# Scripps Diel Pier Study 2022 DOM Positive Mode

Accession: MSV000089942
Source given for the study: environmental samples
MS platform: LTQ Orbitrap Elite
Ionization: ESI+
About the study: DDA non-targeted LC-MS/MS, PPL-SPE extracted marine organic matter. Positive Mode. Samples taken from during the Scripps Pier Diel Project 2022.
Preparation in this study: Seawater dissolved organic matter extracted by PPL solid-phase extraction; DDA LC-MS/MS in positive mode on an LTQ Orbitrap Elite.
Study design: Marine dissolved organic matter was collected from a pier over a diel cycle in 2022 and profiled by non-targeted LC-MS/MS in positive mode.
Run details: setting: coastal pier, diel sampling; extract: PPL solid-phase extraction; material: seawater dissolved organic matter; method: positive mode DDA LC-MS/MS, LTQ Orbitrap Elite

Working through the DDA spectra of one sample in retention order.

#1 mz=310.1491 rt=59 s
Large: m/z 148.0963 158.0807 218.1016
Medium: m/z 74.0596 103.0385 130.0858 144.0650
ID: Likely formula C12H23NO8 ([M+H]+, ion C12H24NO8+). (p = 0.91).
Assigned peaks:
- 74.0596: C3H8NO+
- 103.0385: C4H7O3+
- 130.0858: C6H12NO2+
- 144.0650: C6H10NO3+
- 148.0963: C6H14NO3+
- 158.0807: C7H12NO3+
- 218.1016: C9H16NO5+ loss of C3H8O3
Structure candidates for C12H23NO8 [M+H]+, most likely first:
- COC1OC(CC2(CO)NCC(O)C2O)C(O)C(O)C1O, p=7%
- COC1OC(CN2CC(O)C(O)C2CO)C(O)C(O)C1O, p=5%
- not listed, p=88%

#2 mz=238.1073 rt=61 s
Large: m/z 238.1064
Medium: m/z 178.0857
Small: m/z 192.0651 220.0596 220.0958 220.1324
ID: Likely formula C12H15NO4 ([M+H]+, ion C12H16NO4+). (p = 0.92).
Assigned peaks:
- 178.0857: C10H12NO2+ loss of C2H4O2
- 192.0651: C10H10NO3+ loss of C2H6O
- 220.0958: C12H14NO3+ loss of H2O
- 238.1064: precursor

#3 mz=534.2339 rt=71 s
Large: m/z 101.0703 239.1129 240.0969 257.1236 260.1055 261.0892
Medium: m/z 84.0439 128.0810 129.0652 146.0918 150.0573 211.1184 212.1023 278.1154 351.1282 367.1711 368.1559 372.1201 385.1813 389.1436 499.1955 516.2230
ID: Likely formula C20H35N7O8S ([M+H]+, ion C20H36N7O8S+). Likely class: Polypeptides. (p = 0.99).
Assigned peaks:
- 84.0439: C4H6NO+
- 101.0703: C4H9N2O+
- 128.0810: C5H10N3O+
- 129.0652: C5H9N2O2+
- 146.0918: C5H12N3O2+
- 150.0573: C5H12NO2S+
- 211.1184: C9H15N4O2+
- 212.1023: C9H14N3O3+
- 239.1129: C10H15N4O3+
- 240.0969: C10H14N3O4+
- 257.1236: C10H17N4O4+
- 367.1711: C15H23N6O5+
- 372.1201: C15H22N3O6S+
- 385.1813: C15H25N6O6+
- 499.1955: C20H31N6O7S+ loss of H2O + NH3
Structure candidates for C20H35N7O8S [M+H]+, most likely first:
- CSCCC(NC(=O)C(CCC(N)=O)NC(=O)C(CCC(N)=O)NC(=O)C(N)CCC(N)=O)C(=O)O (in silico), p=19%
- not listed, p=81%

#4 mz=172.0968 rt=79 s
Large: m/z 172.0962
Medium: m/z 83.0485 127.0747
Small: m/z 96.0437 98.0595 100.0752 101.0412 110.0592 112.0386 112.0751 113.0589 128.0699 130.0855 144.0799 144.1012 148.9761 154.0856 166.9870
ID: Tentative composition C8H14NO3+. (p = 0.85).
Assigned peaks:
- 83.0485: C5H7O+ loss of C3H7NO2
- 96.0437: C5H6NO+ loss of C3H8O2
- 98.0595: C5H8NO+ loss of C3H6O2
- 100.0752: C5H10NO+ loss of C3H4O2
- 110.0592: C6H8NO+ loss of C2H6O2
- 112.0386: C5H6NO2+ loss of C3H8O
- 112.0751: C6H10NO+ loss of C2H4O2
- 113.0589: C6H9O2+ loss of C2H5NO
- 127.0747: C7H11O2+ loss of CH3NO
- 128.0699: C6H10NO2+ loss of C2H4O
- 130.0855: C6H12NO2+ loss of C2H2O
- 144.1012: C7H14NO2+ loss of CO
- 154.0856: C8H12NO2+ loss of H2O
- 172.0962: precursor

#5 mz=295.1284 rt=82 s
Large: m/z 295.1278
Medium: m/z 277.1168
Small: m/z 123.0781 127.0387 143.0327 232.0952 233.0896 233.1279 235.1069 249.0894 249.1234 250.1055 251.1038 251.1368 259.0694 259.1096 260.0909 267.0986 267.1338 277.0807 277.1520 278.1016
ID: The ion is C14H19N2O5+. (p = 0.95).
Assigned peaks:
- 127.0387: C6H7O3+
- 143.0327: C6H7O4+
- 232.0952: C13H14NO3+ loss of CH5NO2
- 233.1279: C13H17N2O2+ loss of CH2O3
- 235.1069: C12H15N2O3+ loss of C2H4O2
- 250.1055: C13H16NO4+ loss of CH3NO
- 260.0909: C14H14NO4+ loss of H2O + NH3
- 277.1168: C14H17N2O4+ loss of H2O
- 278.1016: C14H16NO5+ loss of NH3
- 295.1278: precursor

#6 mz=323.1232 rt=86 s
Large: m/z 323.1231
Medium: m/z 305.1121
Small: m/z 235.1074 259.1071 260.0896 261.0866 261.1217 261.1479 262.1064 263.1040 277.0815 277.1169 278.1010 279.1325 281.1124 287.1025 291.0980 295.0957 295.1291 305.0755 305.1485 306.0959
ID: The ion is C15H19N2O6+. (p = 0.99).
Assigned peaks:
- 235.1074: C12H15N2O3+ loss of C3H4O3
- 259.1071: C14H15N2O3+ loss of CH2O2 + H2O
- 260.0896: C14H14NO4+ loss of CH5NO2
- 261.0866: C13H13N2O4+ loss of C2H6O2
- 261.1217: C14H17N2O3+ loss of CH2O3
- 262.1064: C14H16NO4+ loss of CH3NO2
- 277.0815: C13H13N2O5+ loss of C2H6O
- 277.1169: C14H17N2O4+ loss of CH2O2
- 278.1010: C14H16NO5+ loss of CH3NO
- 279.1325: C14H19N2O4+ loss of CO2
- 281.1124: C13H17N2O5+ loss of C2H2O
- 305.1121: C15H17N2O5+ loss of H2O
- 306.0959: C15H16NO6+ loss of NH3
- 323.1231: precursor

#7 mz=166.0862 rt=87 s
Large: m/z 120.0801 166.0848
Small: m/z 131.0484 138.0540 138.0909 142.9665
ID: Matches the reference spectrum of Phenylalanine. Formula C9H11NO2, ion [M+H]+, structure NC(Cc1ccccc1)C(=O)O. No standard was run, so an isomer is possible. (Carboxylic acids and derivatives).
Assigned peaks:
- 120.0801: C8H10N+ loss of CH2O2
- 131.0484: C9H7O+ loss of H2O + NH3
- 166.0848: precursor

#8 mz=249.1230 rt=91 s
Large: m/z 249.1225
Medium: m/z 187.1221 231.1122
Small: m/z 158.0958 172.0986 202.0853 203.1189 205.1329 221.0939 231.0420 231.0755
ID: Likely formula C13H16N2O3 ([M+H]+, ion C13H17N2O3+). (p = 0.72).
Assigned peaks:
- 158.0958: C11H12N+ loss of C2H5NO3
- 187.1221: C12H15N2+ loss of CH2O3
- 202.0853: C12H12NO2+ loss of CH5NO
- 205.1329: C12H17N2O+ loss of CO2
- 231.1122: C13H15N2O2+ loss of H2O
- 249.1225: precursor

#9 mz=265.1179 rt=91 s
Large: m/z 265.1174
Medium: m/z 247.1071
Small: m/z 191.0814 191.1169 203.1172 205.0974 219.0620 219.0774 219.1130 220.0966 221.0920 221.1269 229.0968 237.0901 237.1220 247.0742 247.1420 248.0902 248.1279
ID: The ion is C13H17N2O4+. (p = 0.99).
Assigned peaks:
- 191.0814: C10H11N2O2+ loss of C3H6O2
- 191.1169: C11H15N2O+ loss of C2H2O3
- 203.1172: C12H15N2O+ loss of CH2O3
- 220.0966: C12H14NO3+ loss of CH3NO
- 221.0920: C11H13N2O3+ loss of C2H4O
- 221.1269: C12H17N2O2+ loss of CO2
- 229.0968: C13H13N2O2+ loss of 2 H2O
- 237.1220: C12H17N2O3+ loss of CO
- 247.1071: C13H15N2O3+ loss of H2O
- 248.0902: C13H14NO4+ loss of NH3
- 265.1174: precursor
Structure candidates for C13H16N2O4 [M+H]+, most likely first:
- Sanguinolentaquinone, O=C1C=C(NCCCO)c2c(CCO)c[nH]c2C1=O, p=18%
- not listed, p=82%

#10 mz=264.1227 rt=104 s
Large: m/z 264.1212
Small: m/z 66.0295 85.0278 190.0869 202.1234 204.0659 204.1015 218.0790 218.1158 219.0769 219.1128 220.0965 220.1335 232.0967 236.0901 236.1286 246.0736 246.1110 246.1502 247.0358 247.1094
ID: The ion is C14H18NO4+. Another ion of the same compound would help confirm this. (p = 0.95).
Assigned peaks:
- 85.0278: C4H5O2+
- 204.1015: C12H14NO2+ loss of C2H4O2
- 218.1158: C13H16NO2+ loss of CH2O2
- 220.0965: C12H14NO3+ loss of C2H4O
- 232.0967: C13H14NO3+ loss of CH4O
- 236.0901: C12H14NO4+ loss of C2H4
- 246.1110: C14H16NO3+ loss of H2O
- 264.1212: precursor

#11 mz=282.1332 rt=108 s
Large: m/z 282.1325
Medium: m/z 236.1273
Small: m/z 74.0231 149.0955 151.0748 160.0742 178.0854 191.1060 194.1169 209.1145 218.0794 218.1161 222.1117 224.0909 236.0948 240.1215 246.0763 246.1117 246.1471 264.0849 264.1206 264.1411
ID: Likely formula C14H19NO5 ([M+H]+, ion C14H20NO5+). Likely class: Carboxylic acids and derivatives. (p = 0.97).
Assigned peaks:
- 74.0231: C2H4NO2+
- 149.0955: C10H13O+
- 151.0748: C9H11O2+
- 160.0742: C10H10NO+
- 178.0854: C10H12NO2+
- 191.1060: C12H15O2+ loss of C2H5NO3
- 194.1169: C11H16NO2+ loss of C3H4O3
- 218.0794: C12H12NO3+ loss of C2H8O2
- 218.1161: C13H16NO2+ loss of CH2O2 + H2O
- 222.1117: C12H16NO3+ loss of C2H4O2
- 224.0909: C11H14NO4+ loss of C3H6O
- 236.1273: C13H18NO3+ loss of CH2O2
- 240.1215: C12H18NO4+ loss of C2H2O
- 246.1117: C14H16NO3+ loss of 2 H2O
- 282.1325: precursor

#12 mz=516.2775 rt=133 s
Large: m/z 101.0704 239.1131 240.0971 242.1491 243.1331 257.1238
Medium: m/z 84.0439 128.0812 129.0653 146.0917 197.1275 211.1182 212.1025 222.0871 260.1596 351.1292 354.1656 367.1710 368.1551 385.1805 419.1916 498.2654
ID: Likely formula C21H37N7O8 ([M+H]+, ion C21H38N7O8+). Likely class: Polypeptides. (p = 0.99).
Assigned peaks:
- 84.0439: C4H6NO+
- 101.0704: C4H9N2O+
- 128.0812: C5H10N3O+
- 129.0653: C5H9N2O2+
- 146.0917: C5H12N3O2+
- 197.1275: C10H17N2O2+
- 211.1182: C9H15N4O2+
- 212.1025: C9H14N3O3+
- 222.0871: C10H12N3O3+
- 239.1131: C10H15N4O3+
- 240.0971: C10H14N3O4+
- 242.1491: C11H20N3O3+
- 243.1331: C11H19N2O4+
- 257.1238: C10H17N4O4+
- 260.1596: C11H22N3O4+
- 351.1292: C17H21NO7+•
- 367.1710: C15H23N6O5+
- 368.1551: C15H22N5O6+
- 385.1805: C15H25N6O6+
- 419.1916: C20H27N4O6+ loss of CH11N3O2
- 498.2654: C21H36N7O7+ loss of H2O
Structure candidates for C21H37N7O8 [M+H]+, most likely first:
- CC(C)CC(NC(=O)C(CCC(N)=O)NC(=O)C(CCC(N)=O)NC(=O)C(N)CCC(N)=O)C(=O)O (in silico), p=7%
- CCC(C)C(NC(=O)C(CCC(N)=O)NC(=O)C(CCC(N)=O)NC(=O)C(N)CCC(N)=O)C(=O)O (in silico), p=5%
- not listed, p=88%

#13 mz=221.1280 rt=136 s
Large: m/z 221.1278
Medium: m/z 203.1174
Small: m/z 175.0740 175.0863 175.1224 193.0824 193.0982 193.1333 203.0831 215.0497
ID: Likely formula C12H16N2O2 ([M+H]+, ion C12H17N2O2+). (p = 0.78).
Assigned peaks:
- 175.0740: C11H11O2+ loss of CH6N2
- 175.0863: C10H11N2O+ loss of C2H6O
- 175.1224: C11H15N2+ loss of CH2O2
- 193.1333: C11H17N2O+ loss of CO
- 203.1174: C12H15N2O+ loss of H2O
- 221.1278: precursor
Structure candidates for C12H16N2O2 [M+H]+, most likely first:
- Collacyclumine C, CC1=C2NC(C)(C)C(=O)C2=NC(C)(C)C1=O, p=6%
- 4-(5,6,7,8-tetrahydro-1,8-naphthyridin-2-yl)butanoic acid, O=C(O)CCCc1ccc2c(n1)NCCC2, p=4%
- not listed, p=90%

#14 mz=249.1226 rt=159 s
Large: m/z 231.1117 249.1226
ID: The ion is C13H17N2O3+. (p = 1.00).
Assigned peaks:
- 231.1117: C13H15N2O2+ loss of H2O
- 249.1226: precursor

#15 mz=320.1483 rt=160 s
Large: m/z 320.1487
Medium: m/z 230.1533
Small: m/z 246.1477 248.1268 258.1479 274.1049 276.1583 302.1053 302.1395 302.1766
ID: The ion is C17H22NO5+. (p = 0.98).
Assigned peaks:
- 230.1533: C15H20NO+ loss of C2H2O4
- 246.1477: C15H20NO2+ loss of C2H2O3
- 248.1268: C14H18NO3+ loss of C3H4O2
- 258.1479: C16H20NO2+ loss of CH2O3
- 276.1583: C16H22NO3+ loss of CO2
- 320.1487: precursor

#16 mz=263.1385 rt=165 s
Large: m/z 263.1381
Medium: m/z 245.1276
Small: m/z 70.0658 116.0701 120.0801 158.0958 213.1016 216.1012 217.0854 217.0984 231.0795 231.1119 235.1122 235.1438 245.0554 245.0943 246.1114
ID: The ion is C14H19N2O3+. (p = 0.96).
Assigned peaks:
- 116.0701: C5H10NO2+
- 120.0801: C8H10N+
- 158.0958: C11H12N+
- 213.1016: C13H13N2O+ loss of CH6O2
- 216.1012: C13H14NO2+ loss of CH5NO
- 217.0854: C13H13O3+ loss of CH6N2
- 231.1119: C13H15N2O2+ loss of CH4O
- 235.1438: C13H19N2O2+ loss of CO
- 245.1276: C14H17N2O2+ loss of H2O
- 246.1114: C14H16NO3+ loss of NH3
- 263.1381: precursor

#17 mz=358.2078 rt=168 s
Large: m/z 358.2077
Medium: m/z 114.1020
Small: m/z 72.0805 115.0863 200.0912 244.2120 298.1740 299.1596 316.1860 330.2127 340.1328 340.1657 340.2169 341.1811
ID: 3-[[(2S)-1-(4-carbamimidamidobutylamino)-4-methyl-1-oxopentan-2-yl]carbamoyl]oxirane-2-carboxylic acid, C15H27N5O5, [M+H]+, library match (level 2). SMILES CC(C)CC(NC(=O)C1OC1C(=O)O)C(=O)NCCCCN=C(N)N Regioisomers cannot be ruled out by MS2. Belongs to Organoheterocyclic compounds / Epoxides.
Assigned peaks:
- 72.0805: C4H10N+
- 114.1020: C5H12N3+
- 115.0863: C5H11N2O+
- 200.0912: C9H14NO4+
- 244.2120: C11H26N5O+
- 298.1740: C14H24N3O4+ loss of CH4N2O
- 299.1596: C14H23N2O5+ loss of CH5N3
- 316.1860: C14H26N3O5+ loss of CH2N2
- 330.2127: C14H28N5O4+ loss of CO
- 341.1811: C15H25N4O5+ loss of NH3
- 358.2077: precursor

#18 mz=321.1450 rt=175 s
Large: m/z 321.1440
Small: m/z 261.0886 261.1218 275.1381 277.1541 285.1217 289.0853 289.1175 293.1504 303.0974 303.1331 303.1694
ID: The ion is C16H21N2O5+. (p = 1.00).
Assigned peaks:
- 261.1218: C14H17N2O3+ loss of C2H4O2
- 275.1381: C15H19N2O3+ loss of CH2O2
- 277.1541: C15H21N2O3+ loss of CO2
- 285.1217: C16H17N2O3+ loss of 2 H2O
- 289.1175: C15H17N2O4+ loss of CH4O
- 303.1331: C16H19N2O4+ loss of H2O
- 321.1440: precursor

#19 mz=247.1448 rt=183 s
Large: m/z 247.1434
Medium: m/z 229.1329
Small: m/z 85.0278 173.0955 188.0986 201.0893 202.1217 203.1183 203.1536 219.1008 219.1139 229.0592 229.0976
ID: The ion is C14H19N2O2+. (p = 0.99).
Assigned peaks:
- 85.0278: C4H5O2+
- 173.0955: C12H13O+ loss of C2H6N2O
- 201.0893: C13H13O2+ loss of CH6N2
- 202.1217: C13H16NO+ loss of CH3NO
- 203.1536: C13H19N2+ loss of CO2
- 229.1329: C14H17N2O+ loss of H2O
- 247.1434: precursor

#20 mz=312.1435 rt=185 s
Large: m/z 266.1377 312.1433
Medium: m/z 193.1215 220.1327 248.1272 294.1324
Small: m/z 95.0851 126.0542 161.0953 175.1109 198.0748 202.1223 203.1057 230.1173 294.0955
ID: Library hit: 3-Pyrrolidineacetic acid, 2-carboxy-4-[(1Z,3E,5R)-5-carboxy-1-methyl-1,3-hexadien-1-yl]-, (2S,3S,4S)-; C15H21NO6; [M+H]+; C1(CC(=O)O)C(C(C)=CC=CC(C)C(=O)O)CNC1C(=O)O. Compound class: Organic acids and derivatives > Carboxylic acids and derivatives.
Assigned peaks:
- 95.0851: C7H11+
- 126.0542: C6H8NO2+
- 161.0953: C11H13O+
- 175.1109: C12H15O+
- 193.1215: C12H17O2+
- 198.0748: C9H12NO4+
- 202.1223: C13H16NO+
- 203.1057: C13H15O2+
- 220.1327: C13H18NO2+ loss of C2H4O4
- 230.1173: C14H16NO2+ loss of CH6O4
- 248.1272: C14H18NO3+ loss of CH2O2 + H2O
- 266.1377: C14H20NO4+ loss of CH2O2
- 294.1324: C15H20NO5+ loss of H2O
- 312.1433: precursor

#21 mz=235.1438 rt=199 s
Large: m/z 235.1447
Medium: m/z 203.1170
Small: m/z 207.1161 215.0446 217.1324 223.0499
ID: The ion is C13H19N2O2+. (p = 0.99).
Assigned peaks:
- 203.1170: C12H15N2O+ loss of CH4O
- 217.1324: C13H17N2O+ loss of H2O
- 235.1447: precursor

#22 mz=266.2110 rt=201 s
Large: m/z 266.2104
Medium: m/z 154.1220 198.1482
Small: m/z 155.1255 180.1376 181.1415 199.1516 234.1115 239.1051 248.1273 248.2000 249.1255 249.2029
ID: The ion is C16H28NO2+. (p = 0.95).
Assigned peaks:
- 154.1220: C9H16NO+
- 180.1376: C11H18NO+ loss of C5H10O
- 198.1482: C11H20NO2+ loss of C5H8
- 248.2000: C16H26NO+ loss of H2O
- 266.2104: precursor

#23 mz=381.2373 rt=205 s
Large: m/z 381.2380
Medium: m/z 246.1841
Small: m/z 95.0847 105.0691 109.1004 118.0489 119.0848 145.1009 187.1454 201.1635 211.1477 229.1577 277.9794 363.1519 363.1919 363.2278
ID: Ion C20H33N2O5+; neutral C20H32N2O5, RDBE 6; structure open.
Assigned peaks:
- 95.0847: C7H11+
- 105.0691: C8H9+
- 109.1004: C8H13+
- 118.0489: C4H8NO3+
- 119.0848: C9H11+
- 145.1009: C11H13+
- 201.1635: C15H21+
- 229.1577: C16H21O+
- 246.1841: C16H24NO+
- 381.2380: precursor

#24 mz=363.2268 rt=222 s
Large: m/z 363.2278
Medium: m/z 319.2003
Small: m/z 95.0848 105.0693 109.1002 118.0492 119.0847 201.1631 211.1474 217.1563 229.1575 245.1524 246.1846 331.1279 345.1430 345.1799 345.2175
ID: Tentative composition C20H31N2O4+. (p = 0.79).
Assigned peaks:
- 95.0848: C7H11+
- 105.0693: C8H9+
- 109.1002: C8H13+
- 118.0492: C4H8NO3+
- 119.0847: C9H11+
- 201.1631: C15H21+
- 211.1474: C16H19+
- 229.1575: C16H21O+
- 245.1524: C16H21O2+
- 246.1846: C16H24NO+
- 319.2003: C18H27N2O3+ loss of C2H4O
- 363.2278: precursor

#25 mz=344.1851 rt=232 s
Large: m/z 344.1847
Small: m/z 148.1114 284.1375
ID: The ion is C20H26NO4+. (p = 1.00).
Assigned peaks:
- 148.1114: C10H14N+
- 344.1847: precursor
